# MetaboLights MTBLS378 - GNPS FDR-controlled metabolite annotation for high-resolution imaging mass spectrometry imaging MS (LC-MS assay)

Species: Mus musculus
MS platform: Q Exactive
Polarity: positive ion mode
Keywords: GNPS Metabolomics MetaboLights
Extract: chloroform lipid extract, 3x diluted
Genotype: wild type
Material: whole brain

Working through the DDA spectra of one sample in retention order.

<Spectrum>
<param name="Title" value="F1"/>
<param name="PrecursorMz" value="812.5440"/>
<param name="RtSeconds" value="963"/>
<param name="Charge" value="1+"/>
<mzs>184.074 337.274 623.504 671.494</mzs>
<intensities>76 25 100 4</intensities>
<ion>"" "C21H37O3+" "" ""</ion>
</Spectrum>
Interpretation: PG 38:6, C44H75O10P, [M+NH4]+; phosphatidylglycerol (or its isomer BMP) by its class-specific fragments.

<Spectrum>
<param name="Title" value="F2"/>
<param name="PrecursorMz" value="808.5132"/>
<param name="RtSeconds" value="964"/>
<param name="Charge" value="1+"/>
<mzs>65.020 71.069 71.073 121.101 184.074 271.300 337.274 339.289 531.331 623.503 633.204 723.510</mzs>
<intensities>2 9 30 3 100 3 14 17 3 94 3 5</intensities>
<ion>"" "" "" "" "" "" "C21H37O3+" "C21H39O3+" "" "" "" ""</ion>
</Spectrum>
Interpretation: phosphatidylserine; PS 38:6; C44H74NO10P; [M+H]+. Sum composition; the individual chains are not resolved.

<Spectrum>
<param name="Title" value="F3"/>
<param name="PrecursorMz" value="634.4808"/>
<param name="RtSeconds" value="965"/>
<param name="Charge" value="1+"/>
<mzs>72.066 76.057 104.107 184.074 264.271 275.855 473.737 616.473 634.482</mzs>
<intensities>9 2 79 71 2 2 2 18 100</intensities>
<ion>"" "" "C5H14NO+" "" "" "" "" "C34H67NO6P+ (H2O lost)" "C34H69NO7P+ (precursor)"</ion>
</Spectrum>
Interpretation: Ion C34H69NO7P+, likely [M+H]+ of C34H68NO7P; structure open. Likely class: Glycerophospholipids.

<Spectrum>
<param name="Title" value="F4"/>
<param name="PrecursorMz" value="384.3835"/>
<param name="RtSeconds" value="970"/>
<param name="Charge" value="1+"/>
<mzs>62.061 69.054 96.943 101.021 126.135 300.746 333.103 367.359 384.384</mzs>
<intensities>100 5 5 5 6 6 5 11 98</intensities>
<ion>"C2H8NO+" "" "" "" "" "" "" "C24H47O2+ (NH3 lost)" "C24H50NO2+ (precursor)"</ion>
</Spectrum>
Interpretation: N-acylethanolamine; NAE 22:0; C24H49NO2; [M+H]+.

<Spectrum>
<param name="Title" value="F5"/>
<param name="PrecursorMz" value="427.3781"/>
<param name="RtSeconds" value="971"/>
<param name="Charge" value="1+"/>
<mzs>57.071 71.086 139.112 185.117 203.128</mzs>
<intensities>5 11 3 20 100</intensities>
<ion>"C4H9+" "C5H11+" "" "C10H17O3+" "C10H19O4+"</ion>
</Spectrum>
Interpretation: Ion C26H51O4+, likely [M+H]+ of C26H50O4; structure open. Likely class: Fatty Acyls.
Ranked candidates for C26H50O4 [M+H]+: bis (2ethylhexyl) sebacate, CCCCC(CC)COC(=O)CCCCCCCCC(=O)OCC(CC)CCCC, p=0.30 | Dioctyl sebacate, CCCCCCCCOC(=O)CCCCCCCCC(=O)OCCCCCCCC, p=0.15 | bis(6-methylheptyl) decanedioate, CC(C)CCCCCOC(=O)CCCCCCCCC(=O)OCCCCCC(C)C, p=0.05 | bis(2,2,4-trimethylpentyl) decanedioate, CC(C)CC(C)(C)COC(=O)CCCCCCCCC(=O)OCC(C)(C)CC(C)C, p=0.03 | none of these, p=0.47

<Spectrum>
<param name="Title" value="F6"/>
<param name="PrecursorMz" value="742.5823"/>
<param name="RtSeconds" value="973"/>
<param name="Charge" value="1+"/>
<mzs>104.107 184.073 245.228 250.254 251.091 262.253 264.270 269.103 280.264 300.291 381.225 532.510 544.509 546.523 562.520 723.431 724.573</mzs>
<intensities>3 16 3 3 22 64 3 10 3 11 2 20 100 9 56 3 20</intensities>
<ion>"" "" "" "" "C13H15O5+" "C18H32N+" "" "C13H17O6+" "" "C18H38NO2+" "" "C35H66NO2+" "C36H66NO2+ (C6H14O7 lost)" "C36H68NO2+ (C6H12O7 lost)" "C36H68NO3+ (C6H12O6 lost)" "" "C42H78NO8+ (H2O lost)"</ion>
</Spectrum>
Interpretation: Ion C42H80NO9+, likely [M+H]+ of C42H79NO9; structure open. Likely class: Sphingolipids.

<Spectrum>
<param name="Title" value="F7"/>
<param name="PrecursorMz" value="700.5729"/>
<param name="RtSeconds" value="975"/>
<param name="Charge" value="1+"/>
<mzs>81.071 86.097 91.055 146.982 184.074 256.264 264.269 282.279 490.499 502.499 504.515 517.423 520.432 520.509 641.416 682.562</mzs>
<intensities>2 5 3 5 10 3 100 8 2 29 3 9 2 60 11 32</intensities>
<ion>"" "" "" "" "" "" "C18H34N+" "C18H36NO+" "" "C34H64NO+ (C6H14O7 lost)" "" "" "" "C34H66NO2+ (C6H12O6 lost)" "" "C40H76NO7+ (H2O lost)"</ion>
</Spectrum>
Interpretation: Level 3: HexCer 18:1;O2/16:0 | C40H77NO8 | [M+H]+.

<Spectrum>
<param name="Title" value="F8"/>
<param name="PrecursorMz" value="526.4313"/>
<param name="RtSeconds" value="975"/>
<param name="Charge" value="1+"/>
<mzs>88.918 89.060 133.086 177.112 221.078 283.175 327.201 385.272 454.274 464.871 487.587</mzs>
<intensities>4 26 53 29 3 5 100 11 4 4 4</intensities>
<ion>"" "" "" "" "" "C12H27O7+" "C14H31O8+ (C13H29N lost)" "" "" "" ""</ion>
</Spectrum>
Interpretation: Ion C27H60NO8+, likely [M+NH4]+ of C27H56O8; structure open. Likely class: Organooxygen compounds.
Ranked candidates for C27H56O8 [M+NH4]+: CCCCCCCCCCCCCOCCOCCOCCOCCOCCOCCOCCO, p=0.19 | CCCCCCCCCCCC(C)OCCOCCOCCOCCOCCOCCOCCO (in silico), p=0.10 | none of these, p=0.71

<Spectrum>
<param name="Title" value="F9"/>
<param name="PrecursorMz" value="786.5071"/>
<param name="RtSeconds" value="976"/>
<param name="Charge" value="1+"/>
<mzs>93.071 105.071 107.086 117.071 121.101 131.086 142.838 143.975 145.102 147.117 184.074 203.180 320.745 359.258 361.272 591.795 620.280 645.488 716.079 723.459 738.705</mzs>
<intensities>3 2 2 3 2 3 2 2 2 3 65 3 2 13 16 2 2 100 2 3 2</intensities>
<ion>"" "" "" "" "" "" "" "" "" "" "" "" "" "C23H35O3+" "" "" "" "C43H65O4+ (C2H8NO4P lost)" "" "" ""</ion>
</Spectrum>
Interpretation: Ion formula C45H73NO8P+; adduct and structure open. Likely class: Glycerophospholipids.

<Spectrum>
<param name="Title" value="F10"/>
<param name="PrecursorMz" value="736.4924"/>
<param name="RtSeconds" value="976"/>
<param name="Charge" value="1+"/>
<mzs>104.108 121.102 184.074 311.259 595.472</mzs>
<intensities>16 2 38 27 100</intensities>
<ion>"C5H14NO+" "" "" "C19H35O3+" "C39H63O4+ (C2H8NO4P lost)"</ion>
</Spectrum>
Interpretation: Ion formula C41H71NO8P+; adduct and structure open. Likely class: Glycerophospholipids.

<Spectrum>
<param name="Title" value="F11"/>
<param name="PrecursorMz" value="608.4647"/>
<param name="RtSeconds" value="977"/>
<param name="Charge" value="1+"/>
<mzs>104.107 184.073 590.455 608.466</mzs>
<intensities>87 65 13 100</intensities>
<ion>"C5H14NO+" "" "C32H65NO6P+ (H2O lost)" "C32H67NO7P+ (precursor)"</ion>
</Spectrum>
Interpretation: [M+H]+ of LPC 24:0, C32H66NO7P.

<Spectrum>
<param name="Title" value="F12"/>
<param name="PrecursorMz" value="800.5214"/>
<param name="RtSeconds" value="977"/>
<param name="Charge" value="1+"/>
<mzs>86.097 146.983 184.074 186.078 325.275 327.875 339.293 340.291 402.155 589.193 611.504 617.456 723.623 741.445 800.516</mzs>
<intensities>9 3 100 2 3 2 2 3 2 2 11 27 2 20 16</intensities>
<ion>"C5H12N+" "" "" "" "" "" "" "" "" "" "" "" "" "C41H67NaO8P+ (C3H9N lost)" "C44H76NNaO8P+ (precursor)"</ion>
</Spectrum>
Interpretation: Ion formula C44H76NNaO8P+; adduct and structure open. Likely class: Glycerophospholipids.

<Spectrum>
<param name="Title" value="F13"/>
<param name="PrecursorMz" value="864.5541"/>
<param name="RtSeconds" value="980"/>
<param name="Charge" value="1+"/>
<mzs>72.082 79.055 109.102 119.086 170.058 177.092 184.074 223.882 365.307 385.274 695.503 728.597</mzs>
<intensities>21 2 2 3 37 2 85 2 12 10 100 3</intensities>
<ion>"C4H10N+" "" "" "" "C4H13NO4P+" "" "" "" "C23H41O3+" "C25H37O3+" "" ""</ion>
</Spectrum>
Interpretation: The ion is best explained as C51H79NO8P+.

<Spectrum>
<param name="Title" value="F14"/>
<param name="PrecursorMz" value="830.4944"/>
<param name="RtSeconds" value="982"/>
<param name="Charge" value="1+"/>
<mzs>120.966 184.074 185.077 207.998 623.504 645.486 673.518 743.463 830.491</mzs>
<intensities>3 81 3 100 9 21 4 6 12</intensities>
<ion>"" "" "" "C3H8NNaO6P+" "" "" "" "" "C44H74NNaO10P+ (precursor)"</ion>
</Spectrum>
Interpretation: Ion C44H74NNaO10P+, likely [M+Na]+ of C44H74NO10P; structure open. Likely class: Glycerophospholipids.

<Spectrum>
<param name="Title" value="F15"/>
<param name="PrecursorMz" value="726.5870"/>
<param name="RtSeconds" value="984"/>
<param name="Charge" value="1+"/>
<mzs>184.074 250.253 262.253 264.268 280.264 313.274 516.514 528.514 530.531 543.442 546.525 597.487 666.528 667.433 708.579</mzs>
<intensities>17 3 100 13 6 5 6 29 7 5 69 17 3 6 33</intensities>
<ion>"" "" "C18H32N+" "C18H34N+" "C18H34NO+" "C19H37O3+" "C35H66NO+" "C36H66NO+ (C6H14O7 lost)" "C36H68NO+ (C6H12O7 lost)" "" "C36H68NO2+ (C6H12O6 lost)" "C39H65O4+ (C3H15NO4 lost)" "" "" "C42H78NO7+ (H2O lost)"</ion>
</Spectrum>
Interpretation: Ion C42H80NO8+, likely [M+H]+ of C42H79NO8; structure open. Likely class: Sphingolipids.

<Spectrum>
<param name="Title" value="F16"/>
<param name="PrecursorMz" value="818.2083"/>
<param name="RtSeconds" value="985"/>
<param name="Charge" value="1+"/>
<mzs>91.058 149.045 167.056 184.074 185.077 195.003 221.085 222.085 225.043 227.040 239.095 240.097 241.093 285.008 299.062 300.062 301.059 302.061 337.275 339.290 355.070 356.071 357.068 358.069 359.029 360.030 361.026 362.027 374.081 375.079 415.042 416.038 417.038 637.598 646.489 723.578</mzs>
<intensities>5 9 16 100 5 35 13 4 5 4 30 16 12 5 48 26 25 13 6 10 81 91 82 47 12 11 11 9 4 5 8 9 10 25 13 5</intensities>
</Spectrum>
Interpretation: No confident match or formula.

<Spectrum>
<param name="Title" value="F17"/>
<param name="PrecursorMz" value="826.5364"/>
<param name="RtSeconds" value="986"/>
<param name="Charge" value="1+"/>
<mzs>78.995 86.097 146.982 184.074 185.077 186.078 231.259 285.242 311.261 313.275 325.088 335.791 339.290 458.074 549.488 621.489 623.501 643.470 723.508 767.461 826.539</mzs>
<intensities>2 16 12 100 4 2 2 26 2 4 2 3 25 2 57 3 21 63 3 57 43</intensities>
<ion>"" "C5H12N+" "C2H5NaO4P+" "" "" "" "" "C17H33O3+" "" "" "" "" "C21H39O3+" "" "C35H65O4+" "" "" "" "" "C43H69NaO8P+ (C3H9N lost)" "C46H78NNaO8P+ (precursor)"</ion>
</Spectrum>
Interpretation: Ion formula C46H78NNaO8P+; adduct and structure open. Likely class: Glycerophospholipids.

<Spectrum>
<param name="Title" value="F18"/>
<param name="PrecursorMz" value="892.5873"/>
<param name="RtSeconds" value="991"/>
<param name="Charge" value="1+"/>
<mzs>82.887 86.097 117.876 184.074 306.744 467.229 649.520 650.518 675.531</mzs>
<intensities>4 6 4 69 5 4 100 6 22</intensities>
<ion>"" "C5H12N+" "" "" "" "" "C43H69O4+" "" ""</ion>
</Spectrum>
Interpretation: Level 4: C53H83NO8P+.
